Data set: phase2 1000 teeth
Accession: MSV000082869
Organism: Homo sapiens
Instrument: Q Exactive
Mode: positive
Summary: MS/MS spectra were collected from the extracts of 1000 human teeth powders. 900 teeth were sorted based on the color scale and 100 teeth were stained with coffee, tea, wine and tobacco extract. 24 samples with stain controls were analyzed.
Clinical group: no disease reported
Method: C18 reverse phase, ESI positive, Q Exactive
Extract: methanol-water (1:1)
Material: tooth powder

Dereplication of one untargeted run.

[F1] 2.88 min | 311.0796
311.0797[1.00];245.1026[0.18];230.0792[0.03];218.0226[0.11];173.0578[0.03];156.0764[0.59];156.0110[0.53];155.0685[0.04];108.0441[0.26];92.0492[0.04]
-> Main product ions: 245.1026 C12H13N4O2+, 156.0764 C6H10N3O2+, 156.0110 C6H6NO2S+, 108.0441 C6H6NO+. Putatively Sulfadimethoxine (C12H14N4O4S, [M+H]+): COc1cc(NS(=O)(=O)c2ccc(N)cc2)nc(OC)n1

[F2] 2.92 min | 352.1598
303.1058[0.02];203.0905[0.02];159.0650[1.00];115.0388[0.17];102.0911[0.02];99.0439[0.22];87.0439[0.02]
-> Ion C14H26NO9+, likely [M+NH4]+ of C14H22O9; structure open.
Structure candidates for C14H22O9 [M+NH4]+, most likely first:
  COC(=O)CCC(=O)OCCOCCOC(=O)CCC(=O)OC (in silico): 0.20
  CC(=O)OC(C)C(=O)OCCOCCOC(=O)C(C)OC(C)=O: 0.07
  something else: 0.73

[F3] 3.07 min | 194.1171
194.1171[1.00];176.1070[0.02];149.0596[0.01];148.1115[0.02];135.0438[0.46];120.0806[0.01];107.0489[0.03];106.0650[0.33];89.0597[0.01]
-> Ion C11H16NO2+, likely [M+H]+ of C11H15NO2; structure open.

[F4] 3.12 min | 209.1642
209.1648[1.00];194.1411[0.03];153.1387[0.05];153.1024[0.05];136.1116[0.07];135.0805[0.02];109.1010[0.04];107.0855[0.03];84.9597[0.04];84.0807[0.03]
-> Fragment formulas: 153.1387 C9H17N2+, 153.1024 C8H13N2O+, 136.1116 C9H14N+, 109.1010 C8H13+, 107.0855 C8H11+, 84.0807 C5H10N+. Tentative composition C12H21N2O+.

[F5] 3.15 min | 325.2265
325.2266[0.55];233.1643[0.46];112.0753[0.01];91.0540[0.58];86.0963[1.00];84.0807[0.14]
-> [M]+ of Denatonium (C21H29N2O); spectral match. CC[N+](CC)(CC(=O)Nc1c(C)cccc1C)Cc1ccccc1

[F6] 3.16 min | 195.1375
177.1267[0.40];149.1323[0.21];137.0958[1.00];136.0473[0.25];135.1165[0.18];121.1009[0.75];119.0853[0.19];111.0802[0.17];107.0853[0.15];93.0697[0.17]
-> Ion formula C12H19O2+; adduct and structure open.

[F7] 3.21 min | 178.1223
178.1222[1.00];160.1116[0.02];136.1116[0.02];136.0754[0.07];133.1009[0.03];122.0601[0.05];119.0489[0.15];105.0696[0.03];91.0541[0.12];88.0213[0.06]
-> Ion C11H16NO+, likely [M+H]+ of C11H15NO; structure open.

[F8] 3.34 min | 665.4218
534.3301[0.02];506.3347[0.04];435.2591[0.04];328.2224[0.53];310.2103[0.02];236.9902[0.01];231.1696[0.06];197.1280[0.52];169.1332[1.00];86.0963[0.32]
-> Main product ions: 328.2224 C16H30N3O4+, 231.1696 C11H23N2O3+, 197.1280 C10H17N2O2+, 169.1332 C9H17N2O+, 86.0963 C5H12N+. Ion C33H57N6O8+, likely [M+H]+ of C33H56N6O8; structure open. Likely class: Polypeptides.

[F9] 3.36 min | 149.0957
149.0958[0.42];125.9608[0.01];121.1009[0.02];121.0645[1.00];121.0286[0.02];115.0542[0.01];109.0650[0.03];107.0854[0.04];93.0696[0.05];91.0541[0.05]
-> Main product ions: 121.0645 C8H9O+, 93.0696 C7H9+, 91.0541 C7H7+. Ion formula C10H13O+; adduct and structure open.

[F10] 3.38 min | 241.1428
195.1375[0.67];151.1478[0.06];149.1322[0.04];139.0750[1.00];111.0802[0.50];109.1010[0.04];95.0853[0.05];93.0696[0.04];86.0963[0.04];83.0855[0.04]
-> Assigned ions: 195.1375 C12H19O2+, 139.0750 C8H11O2+, 111.0802 C7H11O+. Ion formula C13H21O4+; adduct and structure open.

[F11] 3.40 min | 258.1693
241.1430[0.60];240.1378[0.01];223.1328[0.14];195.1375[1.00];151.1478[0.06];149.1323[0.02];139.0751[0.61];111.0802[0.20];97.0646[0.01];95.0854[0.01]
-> Ion formula C13H24NO4+; adduct and structure open.

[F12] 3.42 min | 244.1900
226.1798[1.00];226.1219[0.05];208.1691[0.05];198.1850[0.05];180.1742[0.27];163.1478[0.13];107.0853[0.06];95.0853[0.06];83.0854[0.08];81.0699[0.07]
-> Peaks explained: 226.1798 C13H24NO2+, 180.1742 C12H22N+. Ion C13H26NO3+, likely [M+H]+ of C13H25NO3; structure open. Likely class: Fatty Acyls.
Structure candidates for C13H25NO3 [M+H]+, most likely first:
  13-amino-13-oxotridecanoic acid, NC(=O)CCCCCCCCCCCC(=O)O (in silico): 0.21
  something else: 0.79

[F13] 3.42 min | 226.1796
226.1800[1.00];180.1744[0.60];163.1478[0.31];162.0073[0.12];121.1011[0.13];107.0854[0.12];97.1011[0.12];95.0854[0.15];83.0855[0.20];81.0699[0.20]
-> Fragments: 180.1744 C12H22N+, 163.1478 C12H19+, 121.1011 C9H13+, 95.0854 C7H11+, 83.0855 C6H11+, 81.0699 C6H9+. Ion formula C13H24NO2+; adduct and structure open.

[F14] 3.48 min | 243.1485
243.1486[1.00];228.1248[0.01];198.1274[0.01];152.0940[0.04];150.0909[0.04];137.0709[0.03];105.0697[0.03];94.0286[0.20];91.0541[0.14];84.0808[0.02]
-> Fragment formulas: 150.0909 C9H12NO+, 94.0286 C5H4NO+, 91.0541 C7H7+. Ion C15H19N2O+, likely [M+H]+ of C15H18N2O; structure open.
Structure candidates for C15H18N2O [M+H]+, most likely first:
  CC(C)C=C1N=C(CCc2ccccc2)NC1=O (in silico): 0.13
  something else: 0.87

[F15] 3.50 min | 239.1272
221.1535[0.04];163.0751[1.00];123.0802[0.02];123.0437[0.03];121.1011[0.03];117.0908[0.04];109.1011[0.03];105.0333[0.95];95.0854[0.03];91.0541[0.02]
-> Ion C13H19O4+, likely [M+H]+ of C13H18O4; structure open. Likely class: Benzene and substituted derivatives.

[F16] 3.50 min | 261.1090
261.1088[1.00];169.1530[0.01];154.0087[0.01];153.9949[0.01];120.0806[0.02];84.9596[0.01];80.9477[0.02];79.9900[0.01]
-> Unassigned.

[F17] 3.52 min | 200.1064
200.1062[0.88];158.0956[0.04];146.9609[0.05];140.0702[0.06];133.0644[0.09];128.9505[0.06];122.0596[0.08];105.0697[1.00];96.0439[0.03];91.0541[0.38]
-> Ion formula C13H14NO+; adduct and structure open.

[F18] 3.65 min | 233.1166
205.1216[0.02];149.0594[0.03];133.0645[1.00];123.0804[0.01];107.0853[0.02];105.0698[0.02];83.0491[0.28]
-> Ion formula C14H17O3+; adduct and structure open.

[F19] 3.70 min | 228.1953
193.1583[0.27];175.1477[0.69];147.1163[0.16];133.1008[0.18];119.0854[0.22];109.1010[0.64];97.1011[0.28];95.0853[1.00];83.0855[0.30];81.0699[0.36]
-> Ion formula C13H26NO2+; adduct and structure open. Likely class: Fatty Acyls.

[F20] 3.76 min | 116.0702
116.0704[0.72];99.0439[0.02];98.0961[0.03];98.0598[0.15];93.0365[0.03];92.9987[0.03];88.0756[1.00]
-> Ion formula C5H10NO2+; adduct and structure open.

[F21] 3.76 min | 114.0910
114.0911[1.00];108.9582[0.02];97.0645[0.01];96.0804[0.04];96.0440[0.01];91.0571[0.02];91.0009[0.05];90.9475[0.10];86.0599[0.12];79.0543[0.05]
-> Ion formula C6H12NO+; adduct and structure open.
Structure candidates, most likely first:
  Aminocaproic acid, NCCCCCC(=O)O as [M+H-H2O]+: 0.30
  Caprolactam, OC1=NCCCCC1 as [M+H]+: 0.12
  Leucine, CC(C)CC(N)C(=O)O as [M+H-H2O]+: 0.03
  something else: 0.55

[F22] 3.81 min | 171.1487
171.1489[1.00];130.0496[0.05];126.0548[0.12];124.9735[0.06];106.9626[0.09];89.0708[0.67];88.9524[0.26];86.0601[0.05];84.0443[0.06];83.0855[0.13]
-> Ion C9H19N2O+, likely [M+H]+ of C9H18N2O; structure open.
Structure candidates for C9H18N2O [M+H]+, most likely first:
  2-amino-N-cyclohexylpropanamide, CC(N)C(=O)NC1CCCCC1: 0.14
  1-Cyclohexyl-3-ethylurea, CCNC(=O)NC1CCCCC1: 0.06
  something else: 0.80

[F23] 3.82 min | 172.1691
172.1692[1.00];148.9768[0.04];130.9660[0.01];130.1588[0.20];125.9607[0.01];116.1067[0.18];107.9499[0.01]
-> Main product ions: 130.1588 C8H20N+, 116.1067 C6H14NO+. Ion C10H22NO+, likely [M+H]+ of C10H21NO; structure open. Likely class: Carboxylic acids and derivatives.
Structure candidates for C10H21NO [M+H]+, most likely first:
  N,N-Dibutylacetamide, CCCCN(CCCC)C(C)=O: 0.17
  something else: 0.83

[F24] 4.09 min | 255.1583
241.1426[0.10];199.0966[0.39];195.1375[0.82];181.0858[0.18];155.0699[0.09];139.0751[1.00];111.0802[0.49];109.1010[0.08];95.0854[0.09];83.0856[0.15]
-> Assigned ions: 199.0966 C10H15O4+, 195.1375 C12H19O2+, 139.0751 C8H11O2+, 111.0802 C7H11O+. Ion formula C14H23O4+; adduct and structure open.

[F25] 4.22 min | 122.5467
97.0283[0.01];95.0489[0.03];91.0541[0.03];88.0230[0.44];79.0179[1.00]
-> Unassigned.

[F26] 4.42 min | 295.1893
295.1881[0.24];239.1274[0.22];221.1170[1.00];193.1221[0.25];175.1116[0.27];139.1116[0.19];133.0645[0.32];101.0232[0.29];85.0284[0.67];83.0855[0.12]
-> Ion formula C17H27O4+; adduct and structure open.

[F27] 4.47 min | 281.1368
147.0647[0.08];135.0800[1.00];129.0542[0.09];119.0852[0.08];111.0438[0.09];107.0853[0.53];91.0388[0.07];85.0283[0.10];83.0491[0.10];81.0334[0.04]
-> Peaks explained: 135.0800 C9H11O+, 129.0542 C6H9O3+, 111.0438 C6H7O2+, 107.0853 C8H11+, 85.0283 C4H5O2+, 83.0491 C5H7O+. Ion formula C15H21O5+; adduct and structure open.
Structure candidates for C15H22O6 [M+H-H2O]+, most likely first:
  Cc1ccc(C2OC(CO)C(O)C(C(O)CO)O2)cc1C: 0.09
  Cc1ccc(C2OCC(O)C(C(O)C(O)CO)O2)c(C)c1: 0.05
  something else: 0.86

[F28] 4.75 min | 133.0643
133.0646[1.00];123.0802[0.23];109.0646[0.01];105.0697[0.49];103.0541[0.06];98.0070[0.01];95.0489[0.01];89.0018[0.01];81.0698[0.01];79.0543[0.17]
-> Fragment formulas: 105.0697 C8H9+, 79.0543 C6H7+. Ion formula C9H9O+; adduct and structure open. Likely class: Benzene and substituted derivatives.

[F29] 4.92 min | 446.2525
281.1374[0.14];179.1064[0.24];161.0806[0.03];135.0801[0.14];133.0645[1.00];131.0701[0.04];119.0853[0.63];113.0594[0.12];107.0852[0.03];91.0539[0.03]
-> Ion C25H36NO6+, likely [M+NH4]+ of C25H32O6; structure open.
Structure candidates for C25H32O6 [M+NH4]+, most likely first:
  Cc1ccc(C2OC3COC(c4ccc(C(C)C)cc4)OC3C(C(O)CO)O2)cc1C: 0.18
  Cc1ccc(C2OCC3OC(c4ccc(C(C)C)cc4)OC(C(O)CO)C3O2)cc1C: 0.10
  Cc1ccc(C2OC(C(O)CO)C3OC(c4ccc(C)c(C)c4)OC(C)C3O2)cc1C: 0.05
  something else: 0.67

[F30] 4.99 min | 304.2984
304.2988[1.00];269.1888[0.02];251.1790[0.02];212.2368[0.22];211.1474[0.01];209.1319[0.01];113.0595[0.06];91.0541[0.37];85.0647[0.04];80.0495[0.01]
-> Benzododecinium, CCCCCCCCCCCC[N+](C)(C)Cc1ccccc1 or a close isomer (C21H38N, [M]+). Likely class: Benzene and substituted derivatives.
Structure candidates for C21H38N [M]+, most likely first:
  Benzododecinium, CCCCCCCCCCCC[N+](C)(C)Cc1ccccc1: 0.97
  something else: 0.03

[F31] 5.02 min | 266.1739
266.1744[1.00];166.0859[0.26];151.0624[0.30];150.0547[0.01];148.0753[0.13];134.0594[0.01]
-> Ion C15H24NO3+, likely [M+H]+ of C15H23NO3; structure open. Likely class: Benzene and substituted derivatives.
Structure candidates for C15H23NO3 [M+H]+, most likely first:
  2-butoxyethyl 4-(dimethylamino)benzoate, CCCCOCCOC(=O)c1ccc(N(C)C)cc1: 0.46
  6-hydroxyhexyl 4-(dimethylamino)benzoate, CN(C)c1ccc(C(=O)OCCCCCCO)cc1: 0.23
  something else: 0.31

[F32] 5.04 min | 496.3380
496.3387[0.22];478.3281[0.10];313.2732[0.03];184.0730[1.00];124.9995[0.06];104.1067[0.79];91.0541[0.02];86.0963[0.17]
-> [M+H]+ of LPC 16:0, C24H50NO7P (rule-based lipid annotation).

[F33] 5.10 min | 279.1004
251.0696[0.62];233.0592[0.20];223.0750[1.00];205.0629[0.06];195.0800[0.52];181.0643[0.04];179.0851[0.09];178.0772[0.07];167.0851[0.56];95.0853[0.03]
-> Ion C18H15O3+, likely [M+H]+ of C18H14O3; structure open.
Structure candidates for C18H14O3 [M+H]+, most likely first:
  2-ethoxy-3-phenylnaphthalene-1,4-dione, CCOC1=C(c2ccccc2)C(=O)c2ccccc2C1=O: 0.34
  2-ethoxy-6-phenylnaphthalene-1,4-dione, CCOC1=CC(=O)c2cc(-c3ccccc3)ccc2C1=O: 0.12
  2-(4-ethoxyphenyl)naphthalene-1,4-dione, CCOc1ccc(C2=CC(=O)c3ccccc3C2=O)cc1: 0.05
  2-ethoxy-5-phenylnaphthalene-1,4-dione, CCOC1=CC(=O)c2c(cccc2-c2ccccc2)C1=O: 0.03
  something else: 0.46

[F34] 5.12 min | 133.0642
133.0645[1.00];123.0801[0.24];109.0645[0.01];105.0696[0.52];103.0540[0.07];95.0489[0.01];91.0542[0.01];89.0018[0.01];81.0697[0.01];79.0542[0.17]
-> Ion formula C9H9O+; adduct and structure open. Likely class: Benzene and substituted derivatives.

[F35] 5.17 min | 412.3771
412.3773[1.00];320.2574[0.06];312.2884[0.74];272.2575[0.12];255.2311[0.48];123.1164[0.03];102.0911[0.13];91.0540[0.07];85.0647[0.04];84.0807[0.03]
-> Peaks explained: 312.2884 C19H38NO2+, 255.2311 C16H31O2+. Ion C25H50NO3+, likely [M+H]+ of C25H49NO3; structure open. Likely class: Fatty Acyls.
Structure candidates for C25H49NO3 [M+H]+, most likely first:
  CCCCCCCCCCCCCC(=O)OCCN1C(C)(C)CC(O)CC1(C)C (in silico): 0.18
  something else: 0.82

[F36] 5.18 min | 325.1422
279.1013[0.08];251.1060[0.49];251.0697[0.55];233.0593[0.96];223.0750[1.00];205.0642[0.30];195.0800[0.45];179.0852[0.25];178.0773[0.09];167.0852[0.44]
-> Ion formula C20H21O4+; adduct and structure open.

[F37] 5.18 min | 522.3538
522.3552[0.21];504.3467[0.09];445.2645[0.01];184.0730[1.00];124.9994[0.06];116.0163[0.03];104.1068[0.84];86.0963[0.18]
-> Fragment formulas: 184.0730 C5H15NO4P+, 104.1068 C5H14NO+. lysophosphatidylcholine; LPC 18:1; C26H52NO7P; [M+H]+.

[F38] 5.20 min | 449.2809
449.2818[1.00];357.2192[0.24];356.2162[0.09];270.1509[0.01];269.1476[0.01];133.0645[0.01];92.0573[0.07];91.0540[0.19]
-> Unknown.
